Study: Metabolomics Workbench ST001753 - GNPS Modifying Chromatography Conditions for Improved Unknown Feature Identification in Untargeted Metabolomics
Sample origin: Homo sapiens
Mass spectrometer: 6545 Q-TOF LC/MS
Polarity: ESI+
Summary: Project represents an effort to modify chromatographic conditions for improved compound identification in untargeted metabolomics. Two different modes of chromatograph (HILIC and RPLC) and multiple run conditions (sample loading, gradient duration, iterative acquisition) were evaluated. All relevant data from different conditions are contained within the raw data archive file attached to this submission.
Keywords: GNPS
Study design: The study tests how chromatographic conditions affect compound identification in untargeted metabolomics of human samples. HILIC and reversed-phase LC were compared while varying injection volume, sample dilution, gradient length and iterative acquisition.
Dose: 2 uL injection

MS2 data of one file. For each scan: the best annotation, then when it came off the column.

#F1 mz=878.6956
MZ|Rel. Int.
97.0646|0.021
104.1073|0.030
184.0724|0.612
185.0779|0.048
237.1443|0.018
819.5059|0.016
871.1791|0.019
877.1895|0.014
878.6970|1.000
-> ether phosphatidylcholine; PC O-44:5; C52H96NO7P; [M+H]+. Only the total of carbons and double bonds is known. It comes off at 195 s.
Assigned peaks: 878.6970 C52H97NO7P+ (precursor); 184.0724 C5H15NO4P+; 104.1073 C5H14NO+

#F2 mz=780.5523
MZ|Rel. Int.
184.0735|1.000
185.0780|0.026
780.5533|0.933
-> Lipid: PC 36:5 (C44H78NO8P, [M+H]+). It comes off at 64 s.
Assigned peaks: 780.5533 C44H79NO8P+ (precursor); 184.0735 C5H15NO4P+

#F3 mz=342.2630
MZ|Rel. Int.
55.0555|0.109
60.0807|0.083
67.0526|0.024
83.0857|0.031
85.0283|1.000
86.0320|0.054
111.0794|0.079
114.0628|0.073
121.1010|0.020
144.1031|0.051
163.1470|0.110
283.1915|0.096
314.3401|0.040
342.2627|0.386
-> Fragments are those of a acylcarnitine. Mass fits CAR 12:1, C19H35NO4, as [M+H]+. It comes off at 215 s.
Assigned peaks: 342.2627 C19H36NO4+ (precursor); 283.1915 C16H27O4+; 163.1470 C12H19+; 111.0794 C7H11O+; 85.0283 C4H5O2+; 60.0807 C3H10N+

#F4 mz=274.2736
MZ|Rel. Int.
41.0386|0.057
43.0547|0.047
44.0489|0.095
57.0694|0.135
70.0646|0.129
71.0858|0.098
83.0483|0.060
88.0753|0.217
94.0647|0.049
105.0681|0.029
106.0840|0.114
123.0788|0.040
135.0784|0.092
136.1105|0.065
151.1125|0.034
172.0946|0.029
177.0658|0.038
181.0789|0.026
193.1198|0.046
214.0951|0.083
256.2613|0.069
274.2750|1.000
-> Ion C16H36NO2+, likely [M+H]+ of C16H35NO2; structure open. Estimated probability 0.97. It comes off at 82 s.
Assigned peaks: 274.2750 C16H36NO2+ (precursor); 256.2613 C16H34NO+; 88.0753 C4H10NO+; 83.0483 C5H7O+; 71.0858 C5H11+; 70.0646 C4H8N+; 57.0694 C4H9+; 44.0489 C2H6N+; 43.0547 C3H7+; 41.0386 C3H5+
Possible structures (probability): Lauryldiethanolamine, CCCCCCCCCCCCN(CCO)CCO as [M+H]+, p=35%; Palmitic acid, CCCCCCCCCCCCCCCC(=O)O as [M+NH4]+, p=25%; Methyl pentadecanoate, CCCCCCCCCCCCCCC(=O)OC as [M+NH4]+, p=3%; other, p=37%

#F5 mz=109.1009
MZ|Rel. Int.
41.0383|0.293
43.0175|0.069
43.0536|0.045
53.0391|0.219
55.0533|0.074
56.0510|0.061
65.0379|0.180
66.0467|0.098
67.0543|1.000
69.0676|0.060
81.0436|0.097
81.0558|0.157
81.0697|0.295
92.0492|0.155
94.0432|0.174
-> Ion formula C8H13+; adduct and structure open. Estimated probability 0.99. It comes off at 129 s.
Assigned peaks: 81.0697 C6H9+; 67.0543 C5H7+; 65.0379 C5H5+; 55.0533 C4H7+; 53.0391 C4H5+; 43.0536 C3H7+; 41.0383 C3H5+

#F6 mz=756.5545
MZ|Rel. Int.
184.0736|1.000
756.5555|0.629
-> Ion C42H79NO8P+, likely [M+H]+ of C42H78NO8P; structure open. Class: Glycerophospholipids. Estimated probability 0.95. It comes off at 62 s.
Assigned peaks: 756.5555 C42H79NO8P+ (precursor); 184.0736 C5H15NO4P+

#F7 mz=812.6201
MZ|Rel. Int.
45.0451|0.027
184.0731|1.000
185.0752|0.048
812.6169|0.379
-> phosphatidylcholine; PC 38:3; C46H86NO8P; [M+H]+. Sum composition; the individual chains are not resolved. It comes off at 88 s.
Assigned peaks: 812.6169 C46H87NO8P+ (precursor); 184.0731 C5H15NO4P+

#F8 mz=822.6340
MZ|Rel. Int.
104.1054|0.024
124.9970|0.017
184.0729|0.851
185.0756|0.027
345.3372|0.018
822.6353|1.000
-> [M+H]+ of PC O-40:5, C48H88NO7P (rule-based lipid annotation). It comes off at 201 s.
Assigned peaks: 822.6353 C48H89NO7P+ (precursor); 184.0729 C5H15NO4P+

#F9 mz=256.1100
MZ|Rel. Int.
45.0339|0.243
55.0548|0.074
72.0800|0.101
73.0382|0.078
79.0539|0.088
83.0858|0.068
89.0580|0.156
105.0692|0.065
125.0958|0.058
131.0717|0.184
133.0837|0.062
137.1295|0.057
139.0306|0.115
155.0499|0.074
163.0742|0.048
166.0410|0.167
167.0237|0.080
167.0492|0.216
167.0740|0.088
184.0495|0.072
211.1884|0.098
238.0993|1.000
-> [M+H]+ of C13H18ClNO2. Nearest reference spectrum Radafaxine, CC1NC(C)(C)COC1(O)c1cccc(Cl)c1; the fit is partial, so an isomer is as likely. The spectrum does not separate it from hydroxybupropion (CC(NC(C)(C)CO)C(=O)c1cccc(Cl)c1). (Organoheterocyclic compounds / Oxazinanes). It comes off at 168 s.
Assigned peaks: 238.0993 C13H17ClNO+; 167.0492 C9H10ClN+•; 166.0410 C9H9ClN+; 139.0306 C8H8Cl+; 131.0717 C9H9N+•; 72.0800 C4H10N+; 55.0548 C4H7+

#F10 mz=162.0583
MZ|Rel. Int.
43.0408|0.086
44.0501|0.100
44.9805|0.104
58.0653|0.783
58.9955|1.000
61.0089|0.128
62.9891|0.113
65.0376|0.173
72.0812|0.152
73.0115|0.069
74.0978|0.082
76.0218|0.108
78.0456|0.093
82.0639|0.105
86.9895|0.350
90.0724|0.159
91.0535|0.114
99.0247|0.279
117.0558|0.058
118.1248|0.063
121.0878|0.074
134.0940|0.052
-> Ion C6H12NO2S+, likely [M+H]+ of C6H11NO2S; structure open. Class: Carboxylic acids and derivatives. Estimated probability 0.92. It comes off at 190 s.
Assigned peaks: 86.9895 C3H3OS+; 82.0639 C5H8N+; 76.0218 C2H6NS+; 73.0115 C3H5S+; 72.0812 C4H10N+; 65.0376 C5H5+; 62.9891 CH3OS+; 58.9955 C2H3S+; 58.0653 C3H8N+; 44.9805 CHS+; 44.0501 C2H6N+
Possible structures for C6H11NO2S [M+H]+ (probability): CC1(C)NC(C(=O)O)CS1, p=29%; 2-ethyl-1,3-thiazolidine-4-carboxylic acid, CCC1NC(C(=O)O)CS1, p=24%; 6-methylthiomorpholine-3-carboxylic acid, CC1CNC(C(=O)O)CS1, p=4%; other, p=43%

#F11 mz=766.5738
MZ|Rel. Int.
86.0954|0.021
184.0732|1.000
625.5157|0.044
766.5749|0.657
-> ether phosphatidylcholine; PC O-36:5; C44H80NO7P; [M+H]+. Only the total of carbons and double bonds is known. It comes off at 64 s.
Assigned peaks: 766.5749 C44H81NO7P+ (precursor); 184.0732 C5H15NO4P+

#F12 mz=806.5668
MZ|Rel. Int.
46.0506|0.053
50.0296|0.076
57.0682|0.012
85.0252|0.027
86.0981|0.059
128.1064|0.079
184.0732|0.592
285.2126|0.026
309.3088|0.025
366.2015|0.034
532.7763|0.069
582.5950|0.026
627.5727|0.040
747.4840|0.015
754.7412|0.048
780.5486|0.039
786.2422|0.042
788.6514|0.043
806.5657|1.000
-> [M+H]+ of PC 38:6, C46H80NO8P (rule-based lipid annotation). It comes off at 101 s.
Assigned peaks: 806.5657 C46H81NO8P+ (precursor); 780.5486 C44H79NO8P+; 627.5727 C42H75O3+; 582.5950 C41H76N+; 366.2015 C16H33NO6P+; 184.0732 C5H15NO4P+; 128.1064 C7H14NO+

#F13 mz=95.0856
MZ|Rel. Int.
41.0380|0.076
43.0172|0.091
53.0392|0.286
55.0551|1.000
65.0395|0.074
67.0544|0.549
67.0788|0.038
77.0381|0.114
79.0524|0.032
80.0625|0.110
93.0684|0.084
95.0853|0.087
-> Ion formula C7H11+; adduct and structure open. Estimated probability 1.00. It comes off at 107 s.
Assigned peaks: 95.0853 C7H11+ (precursor); 67.0544 C5H7+; 65.0395 C5H5+; 55.0551 C4H7+; 53.0392 C4H5+; 41.0380 C3H5+

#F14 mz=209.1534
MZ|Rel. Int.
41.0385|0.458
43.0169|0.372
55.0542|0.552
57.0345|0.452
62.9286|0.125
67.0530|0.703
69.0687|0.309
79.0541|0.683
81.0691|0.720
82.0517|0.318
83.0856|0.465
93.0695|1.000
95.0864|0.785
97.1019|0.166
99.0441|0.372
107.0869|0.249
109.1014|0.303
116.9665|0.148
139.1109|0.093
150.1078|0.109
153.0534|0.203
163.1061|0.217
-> Ion formula C13H21O2+; adduct and structure open. Estimated probability 0.99. It comes off at 173 s.
Assigned peaks: 139.1109 C9H15O+; 109.1014 C8H13+; 99.0441 C5H7O2+; 97.1019 C7H13+; 95.0864 C7H11+; 93.0695 C7H9+; 83.0856 C6H11+; 81.0691 C6H9+; 79.0541 C6H7+; 69.0687 C5H9+; 67.0530 C5H7+; 57.0345 C3H5O+; 55.0542 C4H7+; 43.0169 C2H3O+; 41.0385 C3H5+

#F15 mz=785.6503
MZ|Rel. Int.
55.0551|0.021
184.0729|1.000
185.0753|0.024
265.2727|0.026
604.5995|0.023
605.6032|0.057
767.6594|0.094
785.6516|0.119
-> SM 40:2;O2, C45H89N2O6P, [M+H]+; sphingomyelin by its class-specific fragments. It comes off at 101 s.
Assigned peaks: 785.6516 C45H90N2O6P+ (precursor); 605.6032 C44H77+; 184.0729 C5H15NO4P+

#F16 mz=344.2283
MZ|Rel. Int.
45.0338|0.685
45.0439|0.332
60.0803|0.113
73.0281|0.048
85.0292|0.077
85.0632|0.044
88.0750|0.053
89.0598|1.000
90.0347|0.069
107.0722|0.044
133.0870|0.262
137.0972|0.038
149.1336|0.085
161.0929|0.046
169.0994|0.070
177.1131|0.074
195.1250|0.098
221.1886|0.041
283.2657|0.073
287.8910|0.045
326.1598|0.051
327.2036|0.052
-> [M+NH4]+ of C14H30O8: heptaethylene glycol, OCCOCCOCCOCCOCCOCCOCCO, or an isomer much like it. Class: Organooxygen compounds. Estimated probability 0.93. It comes off at 164 s.
Assigned peaks: 177.1131 C8H17O4+; 89.0598 C4H9O2+; 85.0292 C4H5O2+; 73.0281 C3H5O2+; 45.0338 C2H5O+
Possible structures for C14H30O8 [M+NH4]+ (probability): heptaethylene glycol, OCCOCCOCCOCCOCCOCCOCCO, p=46%; other, p=54%

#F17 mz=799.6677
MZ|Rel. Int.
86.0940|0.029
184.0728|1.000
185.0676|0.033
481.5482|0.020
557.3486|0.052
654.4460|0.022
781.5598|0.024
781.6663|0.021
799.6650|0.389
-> Level 3: SM 41:2;O2 | C46H91N2O6P | [M+H]+. It comes off at 70 s.
Assigned peaks: 799.6650 C46H92N2O6P+ (precursor); 184.0728 C5H15NO4P+

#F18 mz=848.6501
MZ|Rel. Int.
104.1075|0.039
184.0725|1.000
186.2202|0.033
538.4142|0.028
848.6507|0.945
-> [M+H]+ of PC O-42:6, C50H90NO7P (rule-based lipid annotation). It comes off at 200 s.
Assigned peaks: 848.6507 C50H91NO7P+ (precursor); 184.0725 C5H15NO4P+

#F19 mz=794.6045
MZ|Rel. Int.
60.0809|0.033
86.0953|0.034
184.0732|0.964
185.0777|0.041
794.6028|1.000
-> [M+H]+ of PC O-38:5, C46H84NO7P (rule-based lipid annotation). It comes off at 65 s.
Assigned peaks: 794.6028 C46H85NO7P+ (precursor); 184.0732 C5H15NO4P+

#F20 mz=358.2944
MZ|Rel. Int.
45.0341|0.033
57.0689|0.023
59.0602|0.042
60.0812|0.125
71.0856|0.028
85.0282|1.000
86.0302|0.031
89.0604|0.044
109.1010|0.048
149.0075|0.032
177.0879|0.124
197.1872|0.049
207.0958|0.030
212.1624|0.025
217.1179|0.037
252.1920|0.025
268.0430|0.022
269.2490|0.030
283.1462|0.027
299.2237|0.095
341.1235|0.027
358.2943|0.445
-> Level 3: CAR 13:0 | C20H39NO4 | [M+H]+. It comes off at 193 s.
Assigned peaks: 358.2943 C20H40NO4+ (precursor); 109.1010 C8H13+; 85.0282 C4H5O2+; 60.0812 C3H10N+

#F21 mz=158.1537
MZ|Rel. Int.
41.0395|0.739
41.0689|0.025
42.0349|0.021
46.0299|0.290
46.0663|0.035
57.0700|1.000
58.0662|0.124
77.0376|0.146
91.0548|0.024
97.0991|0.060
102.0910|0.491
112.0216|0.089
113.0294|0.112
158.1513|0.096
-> Ion C9H20NO+, likely [M+H]+ of C9H19NO; structure open. Class: Carboxylic acids and derivatives. Estimated probability 0.96. It comes off at 111 s.
Assigned peaks: 102.0910 C5H12NO+; 58.0662 C3H8N+; 57.0700 C4H9+; 46.0299 CH4NO+; 41.0395 C3H5+
